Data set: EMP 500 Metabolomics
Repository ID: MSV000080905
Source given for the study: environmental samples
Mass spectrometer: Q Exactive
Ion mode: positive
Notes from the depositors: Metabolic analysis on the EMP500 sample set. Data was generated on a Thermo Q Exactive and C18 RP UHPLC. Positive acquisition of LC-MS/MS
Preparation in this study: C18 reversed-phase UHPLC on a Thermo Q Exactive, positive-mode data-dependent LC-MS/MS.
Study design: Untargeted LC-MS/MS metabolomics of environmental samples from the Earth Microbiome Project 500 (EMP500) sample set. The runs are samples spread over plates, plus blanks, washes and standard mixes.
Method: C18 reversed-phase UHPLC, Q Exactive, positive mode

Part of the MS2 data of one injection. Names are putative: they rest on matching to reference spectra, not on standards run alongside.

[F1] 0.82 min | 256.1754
89.060 / 999 = C4H9O2+ from *CCOCCO
133.086 / 616 = C6H13O3+ from *CCOCCOCCO
151.096 / 54 = C6H15O4+ from *OCCOCCOCCO
177.112 / 76 = C8H17O4+ from *CCOCCOCCOCCO
239.149 / 534 = C10H23O6+ loss of NH3
Result: Best structure, with high confidence: pentaethylene glycol, OCCOCCOCCOCCOCCO (C10H22O6, [M+NH4]+). Likely class: Organooxygen compounds.
Possible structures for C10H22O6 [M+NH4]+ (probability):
pentaethylene glycol, OCCOCCOCCOCCOCCO (0.91)
something else (0.09)

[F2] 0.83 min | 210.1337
87.044 / 958 = C4H7O2+
89.060 / 445 = C4H9O2+
107.070 / 999 = C4H11O3+
112.076 / 53
131.070 / 643 = C6H11O3+ loss of C2H9NO2
158.066 / 59
186.061 / 131
187.045 / 66
187.063 / 84
205.056 / 70
Result: Ion C8H20NO5+, likely [M+NH4]+ of C8H16O5; structure open.

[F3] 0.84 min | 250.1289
70.065 / 144 = C4H8N+
72.045 / 755 = C3H6NO+
72.081 / 88 = C4H10N+
73.029 / 125 = C3H5O2+
80.948 / 235
82.945 / 70
84.081 / 149 = C5H10N+
86.097 / 183 = C5H12N+
89.060 / 361 = C4H9O2+
100.039 / 999 = C4H6NO2+
116.071 / 41 = C5H10NO2+
120.081 / 75 = C8H10N+
129.102 / 66
133.086 / 77 = C6H13O3+
144.066 / 855 = C6H10NO3+
151.097 / 165 = C6H15O4+ loss of C4H5NO2
186.062 / 73
222.133 / 67 = C9H20NO5+ loss of CO
226.930 / 105
232.117 / 64
250.129 / 95 = C10H20NO6+ (precursor)
Result: Ion C10H20NO6+, likely [M+H]+ of C10H19NO6; structure open.
Possible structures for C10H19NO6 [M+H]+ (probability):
CC(NC=O)C(=O)OCCOCCOCCO (in silico) (0.11)
something else (0.89)

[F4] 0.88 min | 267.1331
56.050 / 148 = C3H6N+
73.029 / 58 = C3H5O2+
74.060 / 999 = C3H8NO+
89.060 / 67
120.081 / 167 = C8H10N+
166.086 / 172 = C9H12NO2+
186.061 / 84
267.136 / 123 = C13H19N2O4+ (precursor)
Result: [M+H]+ of C13H18N2O4. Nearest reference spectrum H-Thr-Phe-OH, CC(O)C(N)C(=O)NC(Cc1ccccc1)C(=O)O; the fit is partial, so an isomer is as likely. Class: Carboxylic acids and derivatives.

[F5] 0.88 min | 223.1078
73.029 / 147
89.060 / 93
99.044 / 210
117.055 / 48
120.081 / 999 = C8H10N+
164.921 / 176
166.086 / 580 = C9H12NO2+ loss of C2H3NO
177.102 / 199 = C10H13N2O+ loss of CH2O2
Result: Tentative: Glycyl-L-phenylalanine (C11H14N2O3, [M+H]+), NCC(=O)NC(Cc1ccccc1)C(=O)O, or a close isomer. Belongs to Organic acids and derivatives > Carboxylic acids and derivatives.

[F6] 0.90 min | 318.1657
70.065 / 43 = C4H8N+
72.081 / 67 = C4H10N+
84.045 / 54 = C4H6NO+
84.081 / 70 = C5H10N+
86.097 / 606 = C5H12N+
88.039 / 82 = C3H6NO2+
99.055 / 74 = C4H7N2O+
101.071 / 43 = C4H9N2O+
114.055 / 47 = C5H8NO2+
120.081 / 43 = C8H10N+
124.040 / 43 = C6H6NO2+
129.102 / 69 = C6H13N2O+
132.102 / 411 = C6H14NO2+
141.066 / 283 = C6H9N2O2+
159.076 / 999 = C6H11N2O3+
173.129 / 160 = C8H17N2O2+
187.071 / 439 = C7H11N2O4+
201.124 / 52 = C9H17N2O3+
203.140 / 64 = C9H19N2O3+
259.115 / 47
261.130 / 131
Result: Ion C13H24N3O6+, likely [M+H]+ of C13H23N3O6; structure open.
Possible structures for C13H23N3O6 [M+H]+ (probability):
Glu-Gly-Ile, CCC(C)C(NC(=O)CNC(=O)C(N)CCC(=O)O)C(=O)O (0.09)
Glu-Gly-Leu, CC(C)CC(NC(=O)CNC(=O)C(N)CCC(=O)O)C(=O)O (0.04)
Gly-Glu-Ile, CCC(C)C(NC(=O)C(CCC(=O)O)NC(=O)CN)C(=O)O (0.04)
Gly-Glu-Leu, CC(C)CC(NC(=O)C(CCC(=O)O)NC(=O)CN)C(=O)O (0.03)
something else (0.80)

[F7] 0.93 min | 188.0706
67.055 / 162 = C5H7+
85.065 / 55
86.097 / 56
113.060 / 47
118.065 / 245 = C8H8N+ loss of C3H2O2
126.044 / 43
127.039 / 43
139.052 / 313
144.081 / 195 = C10H10N+ loss of CO2
146.060 / 999 = C9H8NO+ loss of C2H2O
147.064 / 52
160.064 / 57
165.007 / 52
170.060 / 77 = C11H8NO+ loss of H2O
188.072 / 311 = C11H10NO2+ (precursor)
Result: The ion is C11H10NO2+.

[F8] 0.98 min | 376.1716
70.065 / 127 = C4H8N+
72.081 / 131 = C4H10N+
74.060 / 67 = C3H8NO+
80.948 / 70
84.045 / 294 = C4H6NO+
84.081 / 92 = C5H10N+
86.097 / 524 = C5H12N+
88.039 / 214 = C3H6NO2+
93.070 / 57 = C7H9+
98.024 / 61 = C4H4NO2+
98.060 / 65 = C5H8NO+
102.055 / 321 = C4H8NO2+
104.107 / 196 = C5H14NO+
129.102 / 91 = C6H13N2O+
132.102 / 278 = C6H14NO2+
157.061 / 116 = C6H9N2O3+
172.061 / 78 = C7H10NO4+
180.102 / 80 = C10H14NO2+
181.061 / 560 = C8H9N2O3+
197.128 / 59 = C10H17N2O2+
199.072 / 258 = C8H11N2O4+
217.082 / 999 = C8H13N2O5+
243.133 / 94 = C11H19N2O4+
245.077 / 531 = C9H13N2O6+
270.180 / 57 = C13H24N3O3+
Result: Ion C15H26N3O8+, likely [M+H]+ of C15H25N3O8; structure open. Likely class: Polypeptides.
Possible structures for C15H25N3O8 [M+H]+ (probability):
Asp-Glu-Leu, CC(C)CC(NC(=O)C(CCC(=O)O)NC(=O)C(N)CC(=O)O)C(=O)O (0.10)
Asp-Glu-Ile, CCC(C)C(NC(=O)C(CCC(=O)O)NC(=O)C(N)CC(=O)O)C(=O)O (0.07)
Glu-Asp-Ile, CCC(C)C(NC(=O)C(CC(=O)O)NC(=O)C(N)CCC(=O)O)C(=O)O (0.04)
something else (0.79)

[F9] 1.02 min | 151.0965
55.055 / 149 = C4H7+ loss of C2H8O4
57.070 / 162 = C4H9+ loss of C2H6O4
74.029 / 137
83.034 / 48
83.086 / 502
85.014 / 41
89.060 / 999 = C4H9O2+ loss of C2H6O2
103.024 / 468
104.025 / 53
105.022 / 51
107.070 / 43 = C4H11O3+ loss of C2H4O
121.035 / 200
125.019 / 73
128.019 / 51
129.040 / 88
147.050 / 67
Result: Ion C6H15O4+, likely [M+H]+ of C6H14O4; structure open.
Possible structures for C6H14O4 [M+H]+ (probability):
Triethylene glycol, OCCOCCOCCO (0.47)
2-(4-hydroperoxybutoxy)ethanol, OCCOCCCCOO (0.04)
something else (0.49)

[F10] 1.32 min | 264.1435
70.065 / 126 = C4H8N+
86.060 / 999 = C4H8NO+
87.044 / 96 = C4H7O2+
89.060 / 181 = C4H9O2+
114.055 / 812 = C5H8NO2+
132.066 / 41 = C5H10NO3+
133.086 / 76 = C6H13O3+
151.097 / 110 = C6H15O4+
158.081 / 290 = C7H12NO3+
264.144 / 40 = C11H22NO6+ (precursor)
Result: Ion C11H22NO6+, likely [M+H]+ of C11H21NO6; structure open. Likely class: Carboxylic acids and derivatives.

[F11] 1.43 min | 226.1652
59.050 / 668 = C3H7O+
89.060 / 568 = C4H9O2+
103.075 / 999 = C5H11O2+
133.086 / 290 = C6H13O3+ loss of C3H11NO2
147.102 / 117 = C7H15O3+ loss of C2H9NO2
209.139 / 519 = C9H21O5+ loss of NH3
Result: Ion C9H24NO5+, likely [M+NH4]+ of C9H20O5; structure open. Likely class: Organooxygen compounds.
Possible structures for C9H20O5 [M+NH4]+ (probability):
COCCOCCOCCOCCO (0.45)
3-[2-[2-(2-hydroxyethoxy)ethoxy]ethoxy]propan-1-ol, OCCCOCCOCCOCCO (in silico) (0.05)
1-[2-[2-(2-hydroxyethoxy)ethoxy]ethoxy]propan-2-ol, CC(O)COCCOCCOCCO (in silico) (0.03)
something else (0.47)

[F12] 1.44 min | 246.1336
85.029 / 141 = C4H5O2+
86.097 / 85 = C5H12N+
89.060 / 76 = C4H9O2+
96.044 / 104 = C5H6NO+
114.055 / 54 = C5H8NO2+
133.086 / 52 = C6H13O3+
140.071 / 999 = C7H10NO2+
246.134 / 173 = C11H20NO5+ (precursor)
Result: The ion is C11H20NO5+.

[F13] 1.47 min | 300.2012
89.060 / 999 = C4H9O2+ from *CCOCCO
133.086 / 536 = C6H13O3+ from *CCOCCOCCO
177.112 / 153
283.175 / 364 = C12H27O7+ loss of NH3
Result: Best structure, with high confidence: Hexaethylene glycol, OCCOCCOCCOCCOCCOCCO (C12H26O7, [M+NH4]+). Likely class: Organooxygen compounds.
Possible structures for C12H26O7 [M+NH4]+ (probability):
Hexaethylene glycol, OCCOCCOCCOCCOCCOCCO (0.95)
something else (0.05)

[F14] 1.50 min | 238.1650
87.044 / 200 = C4H7O2+
89.060 / 195 = C4H9O2+
115.075 / 999 = C6H11O2+
131.070 / 79
133.086 / 209 = C6H13O3+
203.128 / 290 = C10H19O4+ loss of H2O + NH3
Result: Ion C10H24NO5+, likely [M+NH4]+ of C10H20O5; structure open. Likely class: Organooxygen compounds.
Possible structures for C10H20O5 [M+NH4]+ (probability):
4-[2-[2-(2-hydroxyethoxy)ethoxy]ethoxy]butan-2-one, CC(=O)CCOCCOCCOCCO (0.41)
2-[2-[2-(2-ethenoxyethoxy)ethoxy]ethoxy]ethanol, C=COCCOCCOCCOCCO (0.13)
something else (0.46)

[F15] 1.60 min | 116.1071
55.018 / 10 = C3H3O+ loss of C3H11N
55.055 / 12 = C4H7+ loss of C2H7NO
56.965 / 24
57.034 / 12 = C3H5O+ loss of C3H9N
69.034 / 14
69.070 / 204 = C5H9+ loss of CH5NO
70.065 / 33 = C4H8N+ loss of C2H6O
70.073 / 30
71.049 / 152 = C4H7O+ loss of C2H7N
72.028 / 52
73.065 / 37 = C4H9O+ loss of C2H5N
81.033 / 9
85.028 / 93
97.065 / 54
98.060 / 11
98.068 / 10
99.044 / 57
116.107 / 999 = C6H14NO+ (precursor)
Result: The ion is C6H14NO+.

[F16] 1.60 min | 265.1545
55.055 / 52 = C4H7+
72.081 / 999 = C4H10N+ valine immonium
120.081 / 109 = C8H10N+ phenylalanine immonium
166.086 / 151 = C9H12NO2+ from *NC(Cc1ccccc1)C(=O)O
265.158 / 53
Result: [M+H]+ of Valylphenylalanine (C14H20N2O3); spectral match. CC(C)C(N)C(=O)NC(Cc1ccccc1)C(=O)O. Compound class: Organic acids and derivatives > Carboxylic acids and derivatives.

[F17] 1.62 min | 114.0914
58.029 / 44 = C2H4NO+ loss of C4H8
69.070 / 411 = C5H9+ loss of CH3NO
71.029 / 208
73.065 / 69 = C4H9O+ loss of C2H3N
80.035 / 27
97.065 / 126 = C6H9O+ loss of NH3
114.091 / 999 = C6H12NO+ (precursor)
Result: The ion is C6H12NO+.
Possible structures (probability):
Caprolactam, OC1=NCCCCC1 as [M+H]+ (0.24)
Aminocaproic acid, NCCCCCC(=O)O as [M+H-H2O]+ (0.10)
something else (0.66)

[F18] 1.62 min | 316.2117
62.060 / 58 = C2H8NO+
81.070 / 59 = C6H9+
102.091 / 999 = C5H12NO+
115.039 / 42 = C5H7O3+
123.117 / 229 = C9H15+
316.212 / 412 = C16H30NO5+ (precursor)
Result: Ion C16H30NO5+, likely [M+H]+ of C16H29NO5; structure open. Likely class: Fatty Acyls.
Possible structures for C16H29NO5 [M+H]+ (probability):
COC(=O)CCC(=O)OCCN1C(C)(C)CC(O)CC1(C)C (0.11)
CC1(C)CC(OC(=O)CCCC(=O)O)CC(C)(C)N1CCO (in silico) (0.03)
COC(=O)CCC(=O)OC1CC(C)(C)N(CCO)C(C)(C)C1 (in silico) (0.03)
something else (0.83)
